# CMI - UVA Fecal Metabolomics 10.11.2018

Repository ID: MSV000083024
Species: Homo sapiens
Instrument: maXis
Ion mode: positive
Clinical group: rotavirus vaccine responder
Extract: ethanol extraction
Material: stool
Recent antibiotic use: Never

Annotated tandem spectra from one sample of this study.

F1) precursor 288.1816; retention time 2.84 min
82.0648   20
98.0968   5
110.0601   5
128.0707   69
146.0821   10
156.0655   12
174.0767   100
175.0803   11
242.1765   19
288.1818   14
C14H26NO5+; most likely C14H25NO5 as [M+H]+. No structure assigned. (p = 0.96).
Fragment ions: 82.0648: C5H8N+; 98.0968: C6H12N+; 110.0601: C6H8NO+; 128.0707: C6H10NO2+; 146.0821: C6H12NO3+; 156.0655: C7H10NO3+; 174.0767: C7H12NO4+; 242.1765: C13H24NO3+; 288.1818: C14H26NO5+ precursor

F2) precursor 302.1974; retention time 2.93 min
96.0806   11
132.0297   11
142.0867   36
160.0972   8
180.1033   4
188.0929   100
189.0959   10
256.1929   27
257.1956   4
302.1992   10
C15H28NO5+; most likely C15H27NO5 as [M+H]+. No structure assigned. Likely class: Carboxylic acids and derivatives. (p = 0.99).
Fragment ions: 96.0806: C6H10N+; 132.0297: C4H6NO4+; 142.0867: C7H12NO2+; 160.0972: C7H14NO3+; 188.0929: C8H14NO4+; 302.1992: C15H28NO5+ precursor

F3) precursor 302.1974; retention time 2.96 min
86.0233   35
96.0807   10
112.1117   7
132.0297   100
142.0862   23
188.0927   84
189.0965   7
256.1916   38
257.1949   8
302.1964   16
C15H28NO5+; most likely C15H27NO5 as [M+H]+. No structure assigned. (p = 0.98).
Fragment ions: 86.0233: C3H4NO2+; 96.0807: C6H10N+; 112.1117: C7H14N+; 132.0297: C4H6NO4+; 142.0862: C7H12NO2+; 188.0927: C8H14NO4+; 256.1916: C14H26NO3+; 302.1964: C15H28NO5+ precursor

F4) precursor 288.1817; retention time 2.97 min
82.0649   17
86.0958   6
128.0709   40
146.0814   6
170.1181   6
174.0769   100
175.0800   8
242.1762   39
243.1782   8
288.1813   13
C14H26NO5+; most likely C14H25NO5 as [M+H]+. No structure assigned. (p = 0.99).
Fragment ions: 82.0649: C5H8N+; 86.0958: C5H12N+; 128.0709: C6H10NO2+; 146.0814: C6H12NO3+; 170.1181: C9H16NO2+; 174.0769: C7H12NO4+; 242.1762: C13H24NO3+; 288.1813: C14H26NO5+ precursor

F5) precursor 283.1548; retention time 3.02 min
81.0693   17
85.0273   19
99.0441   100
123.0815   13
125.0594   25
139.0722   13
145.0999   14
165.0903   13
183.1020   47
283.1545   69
Composition C15H23O5+; not identified further. (p = 0.98).
Fragment ions: 81.0693: C6H9+; 99.0441: C5H7O2+; 123.0815: C8H11O+; 125.0594: C7H9O2+; 183.1020: C10H15O3+; 283.1545: C15H23O5+ precursor

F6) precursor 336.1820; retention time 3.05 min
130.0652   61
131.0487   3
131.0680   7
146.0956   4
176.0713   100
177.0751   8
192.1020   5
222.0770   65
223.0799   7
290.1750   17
C18H26NO5+; most likely C18H25NO5 as [M+H]+. No structure assigned. (p = 0.97).
Possible structures for C18H25NO5 [M+H]+ (probability): CCCCCC(=O)CC(NC(Cc1ccccc1)C(=O)O)C(=O)O (in silico), p=17%; none of these, p=83%
Fragment ions: 130.0652: C9H8N+; 176.0713: C10H10NO2+; 192.1020: C11H14NO2+; 222.0770: C11H12NO4+; 290.1750: C17H24NO3+

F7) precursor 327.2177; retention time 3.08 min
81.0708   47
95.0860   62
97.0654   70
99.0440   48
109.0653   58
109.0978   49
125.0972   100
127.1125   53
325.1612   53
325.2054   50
Composition C18H31O5+; not identified further. (p = 0.93).
Possible structures for C18H30O5 [M+H]+ (probability): Antibiotic A 121, C=CC(C)(C)C1(C)OC=CC1(C)CC(=O)C(O)C(OC)C(C)O, p=18%; COC1C=CC(C)(O)CCC(=O)OC(C)C(C)CCC=C1CO, p=9%; Albocycline C, COC1C=CC(C)(O)CCC(=O)OC(C)C(C)(O)CCC=C1C, p=8%; none of these, p=65%
Fragment ions: 81.0708: C6H9+; 95.0860: C7H11+; 97.0654: C6H9O+; 99.0440: C5H7O2+; 109.0653: C7H9O+; 125.0972: C8H13O+; 127.1125: C8H15O+

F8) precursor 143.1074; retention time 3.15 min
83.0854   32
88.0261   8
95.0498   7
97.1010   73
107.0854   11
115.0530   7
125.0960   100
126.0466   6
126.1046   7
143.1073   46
Composition C8H15O2+; not identified further. Likely class: Lactones. (p = 1.00).
Fragment ions: 83.0854: C6H11+; 95.0498: C6H7O+; 97.1010: C7H13+; 107.0854: C8H11+; 125.0960: C8H13O+; 143.1073: C8H15O2+ precursor

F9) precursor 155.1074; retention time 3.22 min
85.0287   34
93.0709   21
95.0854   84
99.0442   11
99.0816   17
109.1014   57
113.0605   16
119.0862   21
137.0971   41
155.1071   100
Composition C9H15O2+; not identified further. (p = 1.00).
Fragment ions: 85.0287: C4H5O2+; 93.0709: C7H9+; 95.0854: C7H11+; 99.0442: C5H7O2+; 99.0816: C6H11O+; 109.1014: C8H13+; 113.0605: C6H9O2+; 119.0862: C9H11+; 137.0971: C9H13O+; 155.1071: C9H15O2+ precursor

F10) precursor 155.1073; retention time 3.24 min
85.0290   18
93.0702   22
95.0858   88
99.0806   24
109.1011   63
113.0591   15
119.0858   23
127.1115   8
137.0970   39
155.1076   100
Composition C9H15O2+; not identified further. (p = 1.00).
Fragment ions: 85.0290: C4H5O2+; 93.0702: C7H9+; 95.0858: C7H11+; 99.0806: C6H11O+; 109.1011: C8H13+; 113.0591: C6H9O2+; 119.0858: C9H11+; 127.1115: C8H15O+; 137.0970: C9H13O+; 155.1076: C9H15O2+ precursor

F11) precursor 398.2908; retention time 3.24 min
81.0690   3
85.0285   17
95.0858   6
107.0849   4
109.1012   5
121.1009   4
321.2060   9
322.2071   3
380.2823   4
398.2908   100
[M+H]+ of CAR 15:2;O, C22H39NO5 (rule-based lipid annotation).
Fragment ions: 85.0285: C4H5O2+; 95.0858: C7H11+; 107.0849: C8H11+; 109.1012: C8H13+; 121.1009: C9H13+; 321.2060: C19H29O4+; 398.2908: C22H40NO5+ precursor

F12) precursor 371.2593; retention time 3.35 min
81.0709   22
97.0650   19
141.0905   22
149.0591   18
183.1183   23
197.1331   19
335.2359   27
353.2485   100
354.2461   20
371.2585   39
Composition C24H35O3+; not identified further. (p = 0.99).
Fragment ions: 81.0709: C6H9+; 97.0650: C6H9O+; 141.0905: C8H13O2+; 183.1183: C14H15+; 197.1331: C15H17+; 353.2485: C24H33O2+; 371.2585: C24H35O3+ precursor

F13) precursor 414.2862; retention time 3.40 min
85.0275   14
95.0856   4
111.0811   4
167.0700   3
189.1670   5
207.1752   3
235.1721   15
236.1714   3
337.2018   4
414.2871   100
[M+H]+ of CAR 15:2;O2, C22H39NO6 (rule-based lipid annotation). The places of the oxygens and of any double bond are not determined.
Fragment ions: 95.0856: C7H11+; 111.0811: C7H11O+; 167.0700: C9H11O3+; 207.1752: C14H23O+; 337.2018: C19H29O5+; 414.2871: C22H40NO6+ precursor

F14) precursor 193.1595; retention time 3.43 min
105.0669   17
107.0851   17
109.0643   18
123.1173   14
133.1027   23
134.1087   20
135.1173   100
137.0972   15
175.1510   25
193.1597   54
Composition C13H21O+; not identified further. (p = 0.99).
Possible structures for C13H20O [M+H]+ (probability): Ionone, CC(=O)C=CC1C(C)=CCCC1(C)C, p=15%; 4-(6,6-dimethyl-2-bicyclo[3.1.1]hept-2-enyl)butan-2-one, CC(=O)CCC1=CCC2CC1C2(C)C, p=13%; beta-ionone, CC(=O)C=CC1=C(C)CCCC1(C)C, p=12%; gamma-ionone, C=C1CCCC(C)(C)C1C=CC(C)=O, p=8%; CC(=O)CCC1=C(C)C=CCC1(C)C, p=5%; none of these, p=47%
Fragment ions: 107.0851: C8H11+; 109.0643: C7H9O+; 123.1173: C9H15+; 134.1087: C10H14+•; 135.1173: C10H15+; 137.0972: C9H13O+; 193.1597: C13H21O+ precursor

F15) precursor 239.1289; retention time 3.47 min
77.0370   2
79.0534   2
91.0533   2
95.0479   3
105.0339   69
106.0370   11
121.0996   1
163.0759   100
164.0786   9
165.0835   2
C13H19O4+; most likely C13H18O4 as [M+H]+. No structure assigned. (p = 0.96).
Fragment ions: 105.0339: C7H5O+; 163.0759: C10H11O2+

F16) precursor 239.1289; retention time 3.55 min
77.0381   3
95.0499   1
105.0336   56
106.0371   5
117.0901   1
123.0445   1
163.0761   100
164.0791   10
C13H19O4+; most likely C13H18O4 as [M+H]+. No structure assigned. Likely class: Benzene and substituted derivatives. (p = 1.00).
Possible structures for C13H18O4 [M+H]+ (probability): 1-(2-hydroxypropoxy)propan-2-yl benzoate, CC(O)COCC(C)OC(=O)c1ccccc1, p=30%; 3-(3-hydroxypropoxy)propyl benzoate, O=C(OCCCOCCCO)c1ccccc1, p=12%; 2-(2-hydroxypropoxy)propyl benzoate, CC(O)COC(C)COC(=O)c1ccccc1, p=6%; 1-(1-hydroxypropan-2-yloxy)propan-2-yl benzoate, CC(CO)OCC(C)OC(=O)c1ccccc1, p=6%; 2-(1-hydroxypropan-2-yloxy)propyl benzoate, CC(CO)OC(C)COC(=O)c1ccccc1, p=3%; none of these, p=43%
Fragment ions: 105.0336: C7H5O+; 163.0761: C10H11O2+

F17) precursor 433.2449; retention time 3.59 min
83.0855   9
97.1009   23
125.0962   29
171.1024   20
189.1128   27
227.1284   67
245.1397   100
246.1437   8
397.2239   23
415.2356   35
Tentative composition C21H37O9+.
Fragment ions: 83.0855: C6H11+; 97.1009: C7H13+; 125.0962: C8H13O+; 171.1024: C9H15O3+; 189.1128: C9H17O4+; 227.1284: C12H19O4+; 245.1397: C12H21O5+; 397.2239: C21H33O7+

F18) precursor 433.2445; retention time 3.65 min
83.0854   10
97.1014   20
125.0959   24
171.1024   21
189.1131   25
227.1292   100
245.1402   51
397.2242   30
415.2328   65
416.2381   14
Tentative composition C21H37O9+.
Fragment ions: 83.0854: C6H11+; 97.1014: C7H13+; 125.0959: C8H13O+; 171.1024: C9H15O3+; 189.1131: C9H17O4+; 227.1292: C12H19O4+; 397.2242: C21H33O7+; 415.2328: C21H35O8+

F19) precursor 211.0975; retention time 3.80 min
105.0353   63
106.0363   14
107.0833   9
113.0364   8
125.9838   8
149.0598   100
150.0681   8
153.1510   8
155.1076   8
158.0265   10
Composition C11H15O4+; not identified further. (p = 0.93).
Possible structures for C11H14O4 [M+H]+ (probability): 2-(2-Hydroxyethoxy)ethyl benzoate, O=C(OCCOCCO)c1ccccc1, p=13%; 3-(2,3-dihydro-1,4-benzodioxin-6-yl)propane-1,1-diol, OC(O)CCc1ccc2c(c1)OCCO2, p=3%; none of these, p=84%
Fragment ions: 149.0598: C9H9O2+; 155.1076: C9H15O2+

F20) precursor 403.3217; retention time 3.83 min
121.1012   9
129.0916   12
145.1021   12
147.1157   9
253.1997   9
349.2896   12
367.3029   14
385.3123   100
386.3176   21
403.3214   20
Composition C26H43O3+; not identified further. Likely class: Steroids and steroid derivatives. (p = 1.00).
Fragment ions: 121.1012: C9H13+; 129.0916: C7H13O2+; 145.1021: C11H13+; 349.2896: C26H37+; 385.3123: C26H41O2+; 403.3214: C26H43O3+ precursor

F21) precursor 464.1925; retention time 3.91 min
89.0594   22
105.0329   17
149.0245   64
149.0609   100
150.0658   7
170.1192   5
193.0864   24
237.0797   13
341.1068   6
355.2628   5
C23H30NO9+; most likely C23H26O9 as [M+NH4]+. No structure assigned. Likely class: Benzene and substituted derivatives. (p = 0.96).
Possible structures for C23H26O9 [M+NH4]+ (probability): O=C(OCCOCCOC(=O)c1ccccc1C(=O)OCCOCCO)c1ccccc1 (in silico), p=23%; none of these, p=77%
Fragment ions: 89.0594: C4H9O2+; 105.0329: C7H5O+; 149.0245: C8H5O3+; 149.0609: C9H9O2+; 193.0864: C11H13O3+; 237.0797: C15H11NO2+•

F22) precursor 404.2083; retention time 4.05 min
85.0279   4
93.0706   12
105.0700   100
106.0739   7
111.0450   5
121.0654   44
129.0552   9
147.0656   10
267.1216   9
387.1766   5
C22H30NO6+; most likely C22H26O6 as [M+NH4]+. No structure assigned. (p = 0.95).
Possible structures for C22H26O6 [M+NH4]+ (probability): Cc1ccc(C2OC3COC(c4ccc(C)cc4)OC3C(C(O)CO)O2)cc1, p=47%; Cc1ccc(C2OCC(C(O)C(O)C3COC(c4ccc(C)cc4)O3)O2)cc1, p=9%; Cc1ccccc1C1OC2COC(c3ccccc3C)OC2C(C(O)CO)O1, p=4%; Cc1ccc(C2OCC(C3OC(c4ccc(C)cc4)OC3C(O)CO)O2)cc1, p=3%; none of these, p=37%
Fragment ions: 85.0279: C4H5O2+; 93.0706: C7H9+; 105.0700: C8H9+; 111.0450: C6H7O2+; 121.0654: C8H9O+; 129.0552: C6H9O3+; 147.0656: C6H11O4+

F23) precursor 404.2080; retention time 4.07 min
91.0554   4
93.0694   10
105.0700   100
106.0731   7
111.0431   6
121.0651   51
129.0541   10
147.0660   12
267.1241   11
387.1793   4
C22H30NO6+; most likely C22H26O6 as [M+NH4]+. No structure assigned. (p = 0.94).
Possible structures for C22H26O6 [M+NH4]+ (probability): Cc1ccc(C2OC3COC(c4ccc(C)cc4)OC3C(C(O)CO)O2)cc1, p=47%; Cc1ccc(C2OCC(C(O)C(O)C3COC(c4ccc(C)cc4)O3)O2)cc1, p=9%; Cc1ccccc1C1OC2COC(c3ccccc3C)OC2C(C(O)CO)O1, p=4%; Cc1ccc(C2OCC(C3OC(c4ccc(C)cc4)OC3C(O)CO)O2)cc1, p=3%; none of these, p=37%
Fragment ions: 91.0554: C7H7+; 93.0694: C7H9+; 105.0700: C8H9+; 121.0651: C8H9O+; 129.0541: C6H9O3+; 147.0660: C6H11O4+; 267.1241: C14H19O5+

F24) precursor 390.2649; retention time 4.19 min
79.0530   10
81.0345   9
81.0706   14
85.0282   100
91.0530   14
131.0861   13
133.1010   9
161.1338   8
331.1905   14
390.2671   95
Composition C23H36NO4+; not identified further. (p = 0.98).
Fragment ions: 81.0345: C5H5O+; 81.0706: C6H9+; 85.0282: C4H5O2+; 131.0861: C10H11+; 133.1010: C10H13+; 161.1338: C12H17+; 331.1905: C20H27O4+; 390.2671: C23H36NO4+ precursor

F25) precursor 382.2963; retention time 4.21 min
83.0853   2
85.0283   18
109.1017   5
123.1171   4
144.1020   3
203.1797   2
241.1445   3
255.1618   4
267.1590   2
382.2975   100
[M+H]+ of CAR 15:2, C22H39NO4 (rule-based lipid annotation). Double-bond position and branching are not determined.
Fragment ions: 83.0853: C6H11+; 85.0283: C4H5O2+; 109.1017: C8H13+; 123.1171: C9H15+; 144.1020: C7H14NO2+; 203.1797: C15H23+; 241.1445: C13H21O4+; 267.1590: C15H23O4+; 382.2975: C22H40NO4+ precursor

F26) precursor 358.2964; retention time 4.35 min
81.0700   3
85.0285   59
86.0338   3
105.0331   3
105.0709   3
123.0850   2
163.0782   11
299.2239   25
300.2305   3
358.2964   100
[M+H]+ of CAR 13:0, C20H39NO4 (rule-based lipid annotation). Branching and the place of the chain on the backbone are not determined.
Fragment ions: 81.0700: C6H9+; 85.0285: C4H5O2+; 105.0331: C7H5O+; 105.0709: C8H9+; 358.2964: C20H40NO4+ precursor

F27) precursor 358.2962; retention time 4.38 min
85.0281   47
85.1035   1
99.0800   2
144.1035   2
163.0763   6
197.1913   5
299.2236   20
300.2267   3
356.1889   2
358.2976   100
Lipid: CAR 13:0 (C20H39NO4, [M+H]+). Branching and the place of the chain on the backbone are not determined.
Fragment ions: 85.0281: C4H5O2+; 163.0763: C10H11O2+; 197.1913: C13H25O+; 299.2236: C17H31O4+; 358.2976: C20H40NO4+ precursor

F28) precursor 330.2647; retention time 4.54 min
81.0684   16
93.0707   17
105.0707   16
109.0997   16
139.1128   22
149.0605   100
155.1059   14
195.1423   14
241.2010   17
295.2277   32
Composition C18H36NO4+; not identified further. (p = 0.93).
Fragment ions: 93.0707: C7H9+; 105.0707: C8H9+; 139.1128: C9H15O+; 149.0605: C9H9O2+; 295.2277: C18H31O3+

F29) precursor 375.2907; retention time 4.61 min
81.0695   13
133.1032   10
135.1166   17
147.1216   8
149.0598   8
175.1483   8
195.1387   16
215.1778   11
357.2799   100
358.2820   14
Composition C24H39O3+; not identified further. Likely class: Steroids and steroid derivatives. (p = 1.00).
Fragment ions: 81.0695: C6H9+; 135.1166: C10H15+; 149.0598: C9H9O2+; 175.1483: C13H19+; 195.1387: C12H19O2+; 357.2799: C24H37O2+

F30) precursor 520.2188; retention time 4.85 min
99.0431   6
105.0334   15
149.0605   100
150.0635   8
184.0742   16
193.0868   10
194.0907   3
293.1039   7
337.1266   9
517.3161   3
C26H34NO10+; most likely C26H30O10 as [M+NH4]+. No structure assigned. (p = 0.96).
Possible structures for C26H30O10 [M+NH4]+ (probability): O=C(CCC(=O)OCCOCCOC(=O)c1ccccc1)OCCOCCOC(=O)c1ccccc1 (in silico), p=23%; none of these, p=77%
Fragment ions: 105.0334: C7H5O+; 149.0605: C9H9O2+; 184.0742: C9H12O4+•; 193.0868: C11H13O3+

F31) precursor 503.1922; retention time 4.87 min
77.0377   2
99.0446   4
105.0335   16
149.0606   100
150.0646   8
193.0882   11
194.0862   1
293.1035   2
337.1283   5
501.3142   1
C26H31O10+; most likely C26H30O10 as [M+H]+. No structure assigned. (p = 0.99).
Possible structures for C26H30O10 [M+H]+ (probability): O=C(CCC(=O)OCCOCCOC(=O)c1ccccc1)OCCOCCOC(=O)c1ccccc1 (in silico), p=22%; none of these, p=78%
Fragment ions: 105.0335: C7H5O+; 149.0606: C9H9O2+; 337.1283: C17H21O7+

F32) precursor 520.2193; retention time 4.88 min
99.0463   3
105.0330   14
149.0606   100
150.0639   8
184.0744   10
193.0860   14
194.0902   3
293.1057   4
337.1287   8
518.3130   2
C26H34NO10+; most likely C26H30O10 as [M+NH4]+. No structure assigned. (p = 0.97).
Possible structures for C26H30O10 [M+NH4]+ (probability): O=C(CCC(=O)OCCOCCOC(=O)c1ccccc1)OCCOCCOC(=O)c1ccccc1 (in silico), p=23%; none of these, p=77%
Fragment ions: 105.0330: C7H5O+; 149.0606: C9H9O2+; 184.0744: C9H12O4+•; 193.0860: C11H13O3+; 337.1287: C17H21O7+

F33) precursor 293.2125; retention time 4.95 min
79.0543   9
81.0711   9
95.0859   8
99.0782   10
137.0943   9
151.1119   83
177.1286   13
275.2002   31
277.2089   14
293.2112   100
Composition C18H29O3+; not identified further. (p = 0.96).
Possible structures for C18H28O3 [M+H]+ (probability): Mueggelone, CCC=CCC1OC1C=CC1CCCCCCCC(=O)O1, p=21%; 12,13(S)-EOTrE, CCC=CCC1OC1=CC=CCCCCCCCC(=O)O, p=7%; none of these, p=72%
Fragment ions: 79.0543: C6H7+; 95.0859: C7H11+; 151.1119: C10H15O+; 177.1286: C12H17O+; 275.2002: C18H27O2+; 293.2112: C18H29O3+ precursor

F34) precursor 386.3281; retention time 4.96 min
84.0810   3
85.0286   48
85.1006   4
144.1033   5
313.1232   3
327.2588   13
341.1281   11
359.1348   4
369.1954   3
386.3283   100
Composition C22H44NO4+; not identified further. (p = 0.92).
Fragment ions: 84.0810: C5H10N+; 85.0286: C4H5O2+; 85.1006: C6H13+; 386.3283: C22H44NO4+ precursor

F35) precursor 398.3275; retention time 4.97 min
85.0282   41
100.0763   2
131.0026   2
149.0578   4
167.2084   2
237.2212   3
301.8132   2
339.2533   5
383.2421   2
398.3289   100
Composition C23H44NO4+; not identified further. (p = 0.98).
Fragment ions: 85.0282: C4H5O2+; 100.0763: C5H10NO+; 237.2212: C16H29O+; 339.2533: C20H35O4+; 398.3289: C23H44NO4+ precursor

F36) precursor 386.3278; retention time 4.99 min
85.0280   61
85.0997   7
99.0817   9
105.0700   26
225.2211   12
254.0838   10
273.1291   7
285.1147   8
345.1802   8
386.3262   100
Composition C22H44NO4+; not identified further. (p = 0.93).
Fragment ions: 85.0280: C4H5O2+; 105.0700: C8H9+; 225.2211: C15H29O+; 386.3262: C22H44NO4+ precursor

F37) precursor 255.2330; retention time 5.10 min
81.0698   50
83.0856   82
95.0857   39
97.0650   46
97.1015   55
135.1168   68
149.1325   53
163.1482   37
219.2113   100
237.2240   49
Composition C16H31O2+; not identified further. (p = 1.00).
Fragment ions: 81.0698: C6H9+; 83.0856: C6H11+; 95.0857: C7H11+; 97.0650: C6H9O+; 97.1015: C7H13+; 135.1168: C10H15+; 219.2113: C16H27+

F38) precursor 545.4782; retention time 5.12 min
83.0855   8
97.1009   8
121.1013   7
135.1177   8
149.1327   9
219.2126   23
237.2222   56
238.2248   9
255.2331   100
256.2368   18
Composition C32H65O6+; not identified further. (p = 0.99).
Fragment ions: 83.0855: C6H11+; 97.1009: C7H13+; 121.1013: C9H13+; 135.1177: C10H15+; 149.1327: C11H17+; 237.2222: C16H29O+; 255.2331: C16H31O2+
